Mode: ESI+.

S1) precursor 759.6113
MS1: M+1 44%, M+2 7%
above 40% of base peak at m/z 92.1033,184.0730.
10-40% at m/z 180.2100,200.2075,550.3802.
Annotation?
Not annotated. RT 2.8 min. Energy setting: 30.

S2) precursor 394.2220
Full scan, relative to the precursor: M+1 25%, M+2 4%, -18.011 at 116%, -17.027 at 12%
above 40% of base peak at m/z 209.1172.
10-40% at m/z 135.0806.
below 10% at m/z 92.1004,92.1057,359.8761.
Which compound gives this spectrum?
Assigned ions: 209.1172 C12H17O3+, 135.0806 C9H11O+. Bisphenol A bis(2,3-dihydroxypropyl) ether, CC(C)(c1ccc(OCC(O)CO)cc1)c1ccc(OCC(O)CO)cc1; C21H28O6, [M+NH4]+. No standard was run. Class: Benzene and substituted derivatives. Estimated probability 0.92. RT 2.8 min. Energy setting: 30.
Chance of each structure for C21H28O6 [M+NH4]+: Bisphenol A bis(2,3-dihydroxypropyl) ether, CC(C)(c1ccc(OCC(O)CO)cc1)c1ccc(OCC(O)CO)cc1 0.92; something else 0.08

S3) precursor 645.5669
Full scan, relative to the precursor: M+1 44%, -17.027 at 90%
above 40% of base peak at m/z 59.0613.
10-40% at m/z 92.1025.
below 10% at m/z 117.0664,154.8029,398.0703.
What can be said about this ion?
No confident match or formula. RT 2.8 min. Energy setting: 30.

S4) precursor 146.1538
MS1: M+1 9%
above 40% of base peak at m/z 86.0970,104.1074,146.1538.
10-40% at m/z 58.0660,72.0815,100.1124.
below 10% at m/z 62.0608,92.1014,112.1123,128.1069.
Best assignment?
Main product ions: 104.1074 C5H14NO+, 100.1124 C6H14N+, 86.0970 C5H12N+. Likely formula C8H19NO ([M+H]+, ion C8H20NO+). Estimated probability 0.90. RT 2.8 min. Energy setting: 30.
Chance of each structure for C8H19NO [M+H]+: N-ethyl-N-propylpropan-1-amine oxide, CCC[N+]([O-])(CC)CCC 0.31; CCCC[N+](C)([O-])CCC (in silico) 0.06; something else 0.63

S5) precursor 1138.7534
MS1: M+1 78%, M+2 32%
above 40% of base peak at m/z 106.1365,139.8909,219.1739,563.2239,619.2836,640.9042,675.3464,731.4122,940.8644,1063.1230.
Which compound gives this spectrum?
Unknown. RT 2.9 min. Energy setting: 30.

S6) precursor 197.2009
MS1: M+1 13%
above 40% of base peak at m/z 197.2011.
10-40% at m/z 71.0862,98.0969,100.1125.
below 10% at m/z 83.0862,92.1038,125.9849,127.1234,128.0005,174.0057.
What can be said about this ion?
Peaks explained: 100.1125 C6H14N+, 98.0969 C6H12N+, 71.0862 C5H11+. Ion formula C12H25N2+; adduct and structure open. Estimated probability 0.99. RT 2.9 min. Energy setting: 30.

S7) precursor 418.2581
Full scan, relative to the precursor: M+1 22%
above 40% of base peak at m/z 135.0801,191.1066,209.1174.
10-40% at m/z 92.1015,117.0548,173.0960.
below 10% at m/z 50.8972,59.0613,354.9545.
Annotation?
Fragments: 191.1066 C12H15O2+, 135.0801 C9H11O+. Likely formula C24H32O5 ([M+NH4]+, ion C24H36NO5+). Class: Benzene and substituted derivatives. Estimated probability 0.98. RT 2.9 min. Energy setting: 30.
Chance of each structure for C24H32O5 [M+NH4]+: CCCOCC(O)COc1ccc(C(C)(C)c2ccc(OCC3CO3)cc2)cc1 0.27; CC(C)OCC(O)COc1ccc(C(C)(C)c2ccc(OCC3CO3)cc2)cc1 (in silico) 0.16; something else 0.57

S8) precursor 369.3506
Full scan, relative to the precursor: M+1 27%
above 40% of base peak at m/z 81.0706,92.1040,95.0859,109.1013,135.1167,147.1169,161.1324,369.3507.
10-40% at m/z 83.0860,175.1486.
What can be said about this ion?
Main product ions: 161.1324 C12H17+, 147.1169 C11H15+. Ion formula C27H45+; adduct and structure open. Class: Steroids and steroid derivatives. Estimated probability 1.00. RT 2.9 min. Energy setting: 30.

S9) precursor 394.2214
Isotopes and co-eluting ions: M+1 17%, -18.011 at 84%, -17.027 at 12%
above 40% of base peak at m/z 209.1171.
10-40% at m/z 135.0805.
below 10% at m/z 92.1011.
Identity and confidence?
Assigned ions: 209.1171 C12H17O3+, 135.0805 C9H11O+. Bisphenol A bis(2,3-dihydroxypropyl) ether, CC(C)(c1ccc(OCC(O)CO)cc1)c1ccc(OCC(O)CO)cc1; C21H28O6, [M+NH4]+. No standard was run. Class: Benzene and substituted derivatives. Estimated probability 0.93. RT 2.9 min. Energy setting: 30.
Chance of each structure for C21H28O6 [M+NH4]+: Bisphenol A bis(2,3-dihydroxypropyl) ether, CC(C)(c1ccc(OCC(O)CO)cc1)c1ccc(OCC(O)CO)cc1 0.93; something else 0.07

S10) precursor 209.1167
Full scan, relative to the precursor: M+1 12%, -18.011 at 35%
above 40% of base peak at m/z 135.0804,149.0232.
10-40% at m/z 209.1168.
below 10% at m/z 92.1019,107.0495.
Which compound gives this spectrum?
Fragment formulas: 135.0804 C9H11O+, 107.0495 C7H7O+. Ion formula C12H17O3+; adduct and structure open. Possibly formed in the source. Estimated probability 0.99. RT 2.9 min. Energy setting: 30.

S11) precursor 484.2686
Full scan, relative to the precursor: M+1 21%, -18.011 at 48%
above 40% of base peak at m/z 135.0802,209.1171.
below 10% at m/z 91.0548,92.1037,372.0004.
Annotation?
Fragments: 209.1171 C12H17O3+, 135.0802 C9H11O+. Likely formula C28H34O6 ([M+NH4]+, ion C28H38NO6+). Class: Benzene and substituted derivatives. Estimated probability 0.98. RT 3.0 min. Energy setting: 30.
Chance of each structure for C28H34O6 [M+NH4]+: CC(C)(c1ccc(OCC(O)CO)cc1)c1ccc(OCC(O)COCc2ccccc2)cc1 (in silico) 0.22; something else 0.78

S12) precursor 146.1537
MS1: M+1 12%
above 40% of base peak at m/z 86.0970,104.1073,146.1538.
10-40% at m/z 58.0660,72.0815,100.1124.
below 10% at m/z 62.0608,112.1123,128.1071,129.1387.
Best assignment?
Fragment formulas: 112.1123 C7H14N+, 104.1073 C5H14NO+, 100.1124 C6H14N+, 86.0970 C5H12N+, 72.0815 C4H10N+, 58.0660 C3H8N+. Likely formula C8H19NO ([M+H]+, ion C8H20NO+). Estimated probability 0.89. RT 3.0 min. Energy setting: 30.
Chance of each structure for C8H19NO [M+H]+: N-ethyl-N-propylpropan-1-amine oxide, CCC[N+]([O-])(CC)CCC 0.31; CCCC[N+](C)([O-])CCC (in silico) 0.06; something else 0.63

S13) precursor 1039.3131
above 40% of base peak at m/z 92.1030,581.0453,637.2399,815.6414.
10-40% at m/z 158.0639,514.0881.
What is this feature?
Not annotated. RT 3.0 min. Energy setting: 30.

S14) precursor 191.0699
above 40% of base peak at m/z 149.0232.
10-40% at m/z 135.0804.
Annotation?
Assigned ions: 149.0232 C8H5O3+, 135.0804 C9H11O+. Ion formula C11H11O3+; adduct and structure open. Estimated probability 0.99. RT 3.0 min. Energy setting: 30.
Chance of each structure for C11H12O4 [M+H-H2O]+: 2-propoxycarbonylbenzoic acid, CCCOC(=O)c1ccccc1C(=O)O 0.24; something else 0.76

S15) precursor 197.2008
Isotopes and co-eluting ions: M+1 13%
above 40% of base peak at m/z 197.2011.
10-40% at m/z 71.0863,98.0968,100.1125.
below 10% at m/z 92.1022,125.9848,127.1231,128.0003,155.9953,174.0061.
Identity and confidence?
Fragments: 100.1125 C6H14N+, 98.0968 C6H12N+, 71.0863 C5H11+. Ion formula C12H25N2+; adduct and structure open. Estimated probability 0.99. RT 3.0 min. Energy setting: 30.

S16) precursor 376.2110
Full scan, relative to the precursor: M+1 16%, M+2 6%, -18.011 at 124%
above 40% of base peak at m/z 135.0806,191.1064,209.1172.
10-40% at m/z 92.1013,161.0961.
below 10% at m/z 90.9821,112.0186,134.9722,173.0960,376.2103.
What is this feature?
Main product ions: 209.1172 C12H17O3+, 191.1064 C12H15O2+. C21H26O5, seen as [M+NH4]+. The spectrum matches Bisphenol A (2,3-dihydroxypropyl) glycidyl ether, CC(C)(c1ccc(OCC(O)CO)cc1)c1ccc(OCC2CO2)cc1 (MSI level 2). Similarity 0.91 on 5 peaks. RT 3.0 min. Energy setting: 30.

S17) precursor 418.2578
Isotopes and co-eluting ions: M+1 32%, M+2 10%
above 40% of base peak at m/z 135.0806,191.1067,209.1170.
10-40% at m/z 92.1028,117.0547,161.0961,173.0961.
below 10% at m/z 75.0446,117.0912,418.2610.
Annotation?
Fragment formulas: 209.1170 C12H17O3+, 191.1067 C12H15O2+, 173.0961 C12H13O+, 161.0961 C11H13O+, 135.0806 C9H11O+, 117.0547 C5H9O3+. Likely formula C24H32O5 ([M+NH4]+, ion C24H36NO5+). Class: Benzene and substituted derivatives. Estimated probability 0.99. RT 3.1 min. Energy setting: 30.
Chance of each structure for C24H32O5 [M+NH4]+: CCCOCC(O)COc1ccc(C(C)(C)c2ccc(OCC3CO3)cc2)cc1 0.27; CC(C)OCC(O)COc1ccc(C(C)(C)c2ccc(OCC3CO3)cc2)cc1 (in silico) 0.16; something else 0.57

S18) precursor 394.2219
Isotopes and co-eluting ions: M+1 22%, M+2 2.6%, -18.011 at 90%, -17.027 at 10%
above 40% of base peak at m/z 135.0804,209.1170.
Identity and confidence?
Fragments: 209.1170 C12H17O3+, 135.0804 C9H11O+. Bisphenol A bis(2,3-dihydroxypropyl) ether, CC(C)(c1ccc(OCC(O)CO)cc1)c1ccc(OCC(O)CO)cc1; C21H28O6, [M+NH4]+. No standard was run. Class: Benzene and substituted derivatives. Estimated probability 0.93. RT 3.1 min. Energy setting: 30.
Chance of each structure for C21H28O6 [M+NH4]+: Bisphenol A bis(2,3-dihydroxypropyl) ether, CC(C)(c1ccc(OCC(O)CO)cc1)c1ccc(OCC(O)CO)cc1 0.93; something else 0.07

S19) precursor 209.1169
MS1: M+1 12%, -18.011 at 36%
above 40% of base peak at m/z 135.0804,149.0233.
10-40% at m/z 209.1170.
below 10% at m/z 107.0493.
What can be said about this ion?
Peaks explained: 135.0804 C9H11O+, 107.0493 C7H7O+. Ion formula C12H17O3+; adduct and structure open. Possibly formed in the source. Estimated probability 0.99. RT 3.1 min. Energy setting: 30.

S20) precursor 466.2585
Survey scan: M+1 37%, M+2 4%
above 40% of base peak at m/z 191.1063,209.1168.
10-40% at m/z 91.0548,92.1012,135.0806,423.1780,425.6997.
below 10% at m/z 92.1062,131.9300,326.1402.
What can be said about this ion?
Main product ions: 326.1402 C19H20NO4+, 209.1168 C12H17O3+, 191.1063 C12H15O2+, 135.0806 C9H11O+, 91.0548 C7H7+. Likely formula C28H32O5 ([M+NH4]+, ion C28H36NO5+). Class: Benzene and substituted derivatives. Estimated probability 0.90. RT 3.1 min. Energy setting: 30.
Chance of each structure for C28H32O5 [M+NH4]+: CC(C)(c1ccc(OCC(O)COCc2ccccc2)cc1)c1ccc(OCC2CO2)cc1 (in silico) 0.19; something else 0.81

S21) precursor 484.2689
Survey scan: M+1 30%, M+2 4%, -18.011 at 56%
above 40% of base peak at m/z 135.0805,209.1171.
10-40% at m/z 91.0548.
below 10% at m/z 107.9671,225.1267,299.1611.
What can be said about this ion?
Likely formula C28H34O6 ([M+NH4]+, ion C28H38NO6+). Class: Benzene and substituted derivatives. Estimated probability 0.99. RT 3.2 min. Energy setting: 30.
Chance of each structure for C28H34O6 [M+NH4]+: CC(C)(c1ccc(OCC(O)CO)cc1)c1ccc(OCC(O)COCc2ccccc2)cc1 (in silico) 0.22; something else 0.78

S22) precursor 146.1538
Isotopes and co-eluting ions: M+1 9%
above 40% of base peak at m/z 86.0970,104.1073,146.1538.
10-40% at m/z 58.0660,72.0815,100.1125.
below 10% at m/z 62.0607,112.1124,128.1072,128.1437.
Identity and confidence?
Fragment formulas: 104.1073 C5H14NO+, 100.1125 C6H14N+, 86.0970 C5H12N+. Likely formula C8H19NO ([M+H]+, ion C8H20NO+). Class: Organonitrogen compounds. Estimated probability 0.89. RT 3.2 min. Energy setting: 30.
Chance of each structure for C8H19NO [M+H]+: N-ethyl-N-propylpropan-1-amine oxide, CCC[N+]([O-])(CC)CCC 0.31; CCCC[N+](C)([O-])CCC (in silico) 0.06; something else 0.63

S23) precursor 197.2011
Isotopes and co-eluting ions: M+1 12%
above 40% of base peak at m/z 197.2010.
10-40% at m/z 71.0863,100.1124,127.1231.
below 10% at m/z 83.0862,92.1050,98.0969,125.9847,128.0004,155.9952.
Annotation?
Assigned ions: 127.1231 C7H15N2+, 100.1124 C6H14N+, 98.0969 C6H12N+, 83.0862 C6H11+, 71.0863 C5H11+. Ion formula C12H25N2+; adduct and structure open. Estimated probability 0.99. RT 3.2 min. Energy setting: 30.

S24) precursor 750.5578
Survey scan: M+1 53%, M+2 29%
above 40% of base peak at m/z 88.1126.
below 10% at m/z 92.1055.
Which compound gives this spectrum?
No confident match or formula. RT 3.2 min. Energy setting: 30.

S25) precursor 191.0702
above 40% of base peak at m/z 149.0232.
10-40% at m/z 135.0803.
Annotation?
Main product ions: 149.0232 C8H5O3+, 135.0803 C9H11O+. Ion formula C11H11O3+; adduct and structure open. Estimated probability 0.96. RT 3.2 min. Energy setting: 30.
Chance of each structure for C11H12O4 [M+H-H2O]+: 2-propoxycarbonylbenzoic acid, CCCOC(=O)c1ccccc1C(=O)O 0.34; something else 0.66

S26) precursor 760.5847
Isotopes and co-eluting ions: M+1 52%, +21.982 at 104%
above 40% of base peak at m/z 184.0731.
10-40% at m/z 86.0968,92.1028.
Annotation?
Peaks explained: 184.0731 C5H15NO4P+, 86.0968 C5H12N+. [M+H]+ of PC 34:1, C42H82NO8P (rule-based lipid annotation). RT 3.2 min. Energy setting: 30.

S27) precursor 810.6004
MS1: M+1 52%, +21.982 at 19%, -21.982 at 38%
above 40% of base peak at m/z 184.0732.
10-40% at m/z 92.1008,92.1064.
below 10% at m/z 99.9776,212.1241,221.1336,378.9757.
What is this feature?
Fragment formulas: 221.1336 C17H17+, 184.0732 C5H15NO4P+. phosphatidylcholine; PC 38:4; C46H84NO8P; [M+H]+. Sum composition; the individual chains are not resolved. RT 3.2 min. Energy setting: 30.

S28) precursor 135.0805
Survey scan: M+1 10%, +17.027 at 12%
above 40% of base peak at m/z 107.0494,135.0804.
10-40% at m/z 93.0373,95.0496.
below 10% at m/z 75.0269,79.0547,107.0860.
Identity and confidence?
Fragment formulas: 107.0494 C7H7O+, 95.0496 C6H7O+. Ion formula C9H11O+; adduct and structure open. Class: Phenol ethers. Estimated probability 1.00. RT 3.2 min. Energy setting: 30.

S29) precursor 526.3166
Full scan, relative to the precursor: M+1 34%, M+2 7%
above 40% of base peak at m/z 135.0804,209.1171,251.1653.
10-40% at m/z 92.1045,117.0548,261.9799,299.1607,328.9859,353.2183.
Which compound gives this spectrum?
Fragment formulas: 251.1653 C15H23O3+, 209.1171 C12H17O3+, 135.0804 C9H11O+. Likely formula C31H40O6 ([M+NH4]+, ion C31H44NO6+). Class: Benzene and substituted derivatives. Estimated probability 0.90. RT 3.2 min. Energy setting: 30.
Chance of each structure for C31H40O6 [M+NH4]+: CC(C)OCC(O)COc1ccc(C(C)(C)c2ccc(OCC(O)COCc3ccccc3)cc2)cc1 (in silico) 0.21; something else 0.79

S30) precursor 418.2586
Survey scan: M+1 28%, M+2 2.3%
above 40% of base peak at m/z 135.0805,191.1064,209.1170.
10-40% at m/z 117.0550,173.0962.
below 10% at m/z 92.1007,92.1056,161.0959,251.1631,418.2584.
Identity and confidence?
Fragment formulas: 209.1170 C12H17O3+, 191.1064 C12H15O2+, 135.0805 C9H11O+. Likely formula C24H32O5 ([M+NH4]+, ion C24H36NO5+). Estimated probability 0.99. RT 3.2 min. Energy setting: 30.
Chance of each structure for C24H32O5 [M+NH4]+: CCCOCC(O)COc1ccc(C(C)(C)c2ccc(OCC3CO3)cc2)cc1 0.27; CC(C)OCC(O)COc1ccc(C(C)(C)c2ccc(OCC3CO3)cc2)cc1 (in silico) 0.16; something else 0.57

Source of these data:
Organism: Homo sapiens
MS platform: Thermo Q Exactive Orbitrap
Run details: extract: MeOH:MeCN:H2O (5:3:2); material: cultured CD34+-derived reticulocytes; method: lipidomics, positive mode
Title: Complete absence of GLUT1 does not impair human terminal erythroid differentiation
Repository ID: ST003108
